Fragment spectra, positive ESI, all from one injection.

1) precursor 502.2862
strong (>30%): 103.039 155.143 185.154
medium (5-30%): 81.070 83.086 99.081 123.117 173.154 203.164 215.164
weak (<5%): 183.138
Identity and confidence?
C21H44NO12+; most likely C21H40O12 as [M+NH4]+. No structure assigned. Estimated probability 0.89. It comes off at 627 s.
Peak assignments: 215.164 = C12H23O3+ | 203.164 = C11H23O3+ | 185.154 = C11H21O2+ | 183.138 = C11H19O2+ | 173.154 = C10H21O2+ | 155.143 = C10H19O+ | 123.117 = C9H15+ | 103.039 = C4H7O3+ | 99.081 = C6H11O+ | 83.086 = C6H11+ | 81.070 = C6H9+

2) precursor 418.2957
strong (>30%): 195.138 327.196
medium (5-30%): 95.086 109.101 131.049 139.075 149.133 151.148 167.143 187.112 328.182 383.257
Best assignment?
C25H40NO4+; most likely C25H36O4 as [M+NH4]+. No structure assigned. Estimated probability 0.92. It comes off at 636 s.
Peak assignments: 383.257 = C25H35O3+ loss of H2O + NH3 | 195.138 = C12H19O2+ | 187.112 = C13H15O+ | 167.143 = C11H19O+ | 151.148 = C11H19+ | 149.133 = C11H17+ | 139.075 = C8H11O2+ | 131.049 = C9H7O+ | 109.101 = C8H13+ | 95.086 = C7H11+

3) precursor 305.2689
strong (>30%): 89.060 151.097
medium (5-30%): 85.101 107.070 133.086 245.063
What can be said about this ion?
Ion formula C17H37O4+; adduct and structure open. Estimated probability 1.00. It comes off at 641 s.
Peak assignments: 151.097 = C6H15O4+ | 107.070 = C4H11O3+ | 85.101 = C6H13+

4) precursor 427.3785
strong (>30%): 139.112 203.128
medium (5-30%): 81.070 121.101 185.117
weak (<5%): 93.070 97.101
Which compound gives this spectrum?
C26H51O4+; most likely C26H50O4 as [M+H]+. No structure assigned. Likely class: Fatty Acyls. Estimated probability 0.99. It comes off at 657 s.
Peak assignments: 203.128 = C10H19O4+ | 185.117 = C10H17O3+ | 139.112 = C9H15O+ | 121.101 = C9H13+ | 97.101 = C7H13+ | 93.070 = C7H9+ | 81.070 = C6H9+
Structure candidates for C26H50O4 [M+H]+, most likely first: bis (2ethylhexyl) sebacate, CCCCC(CC)COC(=O)CCCCCCCCC(=O)OCC(CC)CCCC (0.23) | Dioctyl sebacate, CCCCCCCCOC(=O)CCCCCCCCC(=O)OCCCCCCCC (0.09) | 10-O-(2-ethylhexyl) 1-O-octyl decanedioate, CCCCCCCCOC(=O)CCCCCCCCC(=O)OCC(CC)CCCC (0.05) | bis(6-methylheptyl) decanedioate, CC(C)CCCCCOC(=O)CCCCCCCCC(=O)OCCCCCC(C)C (0.04) | other (0.59)

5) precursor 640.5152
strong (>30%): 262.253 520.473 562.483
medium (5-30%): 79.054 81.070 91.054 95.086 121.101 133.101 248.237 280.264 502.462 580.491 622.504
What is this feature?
C37H70NO7+; most likely C37H69NO7 as [M+H]+. No structure assigned. Estimated probability 0.93. It comes off at 658 s.
Peak assignments: 622.504 = C37H68NO6+ loss of H2O | 562.483 = C35H64NO4+ loss of C2H6O3 | 520.473 = C33H62NO3+ | 502.462 = C33H60NO2+ | 280.264 = C18H34NO+ | 262.253 = C18H32N+ | 248.237 = C17H30N+ | 133.101 = C10H13+ | 121.101 = C9H13+ | 95.086 = C7H11+ | 91.054 = C7H7+ | 81.070 = C6H9+ | 79.054 = C6H7+

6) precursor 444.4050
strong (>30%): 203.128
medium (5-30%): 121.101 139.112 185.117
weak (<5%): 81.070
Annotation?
Ion formula C26H54NO4+; adduct and structure open. Likely class: Fatty Acyls. Estimated probability 1.00. It comes off at 659 s.
Peak assignments: 203.128 = C10H19O4+ | 185.117 = C10H17O3+ | 139.112 = C9H15O+ | 121.101 = C9H13+ | 81.070 = C6H9+

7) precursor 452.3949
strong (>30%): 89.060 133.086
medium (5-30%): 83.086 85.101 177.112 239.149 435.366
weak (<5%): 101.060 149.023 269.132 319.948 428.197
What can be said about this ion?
C24H54NO6+; most likely C24H50O6 as [M+NH4]+. No structure assigned. Estimated probability 0.96. It comes off at 683 s.
Peak assignments: 239.149 = C10H23O6+ | 101.060 = C5H9O2+ | 85.101 = C6H13+ | 83.086 = C6H11+
Structure candidates for C24H50O6 [M+NH4]+, most likely first: CCCCCCCCCCCCCCOCCOCCOCCOCCOCCO (0.54) | other (0.46)

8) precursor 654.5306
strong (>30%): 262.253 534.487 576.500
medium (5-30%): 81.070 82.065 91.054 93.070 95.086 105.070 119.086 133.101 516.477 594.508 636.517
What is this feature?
C38H72NO7+; most likely C38H71NO7 as [M+H]+. No structure assigned. Estimated probability 0.98. It comes off at 704 s.
Peak assignments: 594.508 = C36H68NO5+ loss of C2H4O2 | 576.500 = C36H66NO4+ loss of C2H6O3 | 534.487 = C34H64NO3+ | 516.477 = C34H62NO2+ | 262.253 = C18H32N+ | 133.101 = C10H13+ | 119.086 = C9H11+ | 105.070 = C8H9+ | 95.086 = C7H11+ | 93.070 = C7H9+ | 91.054 = C7H7+ | 82.065 = C5H8N+ | 81.070 = C6H9+

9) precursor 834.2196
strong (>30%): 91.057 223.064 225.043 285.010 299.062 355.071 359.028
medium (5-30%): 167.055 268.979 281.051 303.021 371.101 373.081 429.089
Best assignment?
Not annotated. It comes off at 708 s.

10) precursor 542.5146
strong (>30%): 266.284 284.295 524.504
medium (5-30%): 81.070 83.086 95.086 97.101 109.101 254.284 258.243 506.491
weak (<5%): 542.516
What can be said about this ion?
C33H68NO4+; most likely C33H67NO4 as [M+H]+. No structure assigned. Estimated probability 0.99. It comes off at 736 s.
Peak assignments: 542.516 = C33H68NO4+ precursor | 524.504 = C33H66NO3+ loss of H2O | 506.491 = C33H64NO2+ loss of 2 H2O | 284.295 = C18H38NO+ | 266.284 = C18H36N+ | 258.243 = C15H32NO2+ | 254.284 = C17H36N+ | 109.101 = C8H13+ | 97.101 = C7H13+ | 95.086 = C7H11+ | 83.086 = C6H11+ | 81.070 = C6H9+

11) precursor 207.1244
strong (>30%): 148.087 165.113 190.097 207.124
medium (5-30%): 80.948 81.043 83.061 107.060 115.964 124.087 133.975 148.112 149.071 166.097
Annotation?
Ion formula C10H15N4O+; adduct and structure open. Estimated probability 1.00. It comes off at 785 s.
Peak assignments: 207.124 = C10H15N4O+ precursor | 190.097 = C10H12N3O+ loss of NH3 | 166.097 = C8H12N3O+ loss of C2H3N | 165.113 = C8H13N4+ loss of C2H2O | 149.071 = C8H9N2O+ loss of C2H6N2 | 148.087 = C8H10N3+ loss of C2H5NO | 124.087 = C6H10N3+ loss of C4H5NO | 107.060 = C6H7N2+ | 83.061 = C4H7N2+

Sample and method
Acquired on: Q Exactive
Study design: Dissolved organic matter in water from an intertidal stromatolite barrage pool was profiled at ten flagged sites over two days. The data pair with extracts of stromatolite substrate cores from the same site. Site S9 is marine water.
Run type: blank
Method: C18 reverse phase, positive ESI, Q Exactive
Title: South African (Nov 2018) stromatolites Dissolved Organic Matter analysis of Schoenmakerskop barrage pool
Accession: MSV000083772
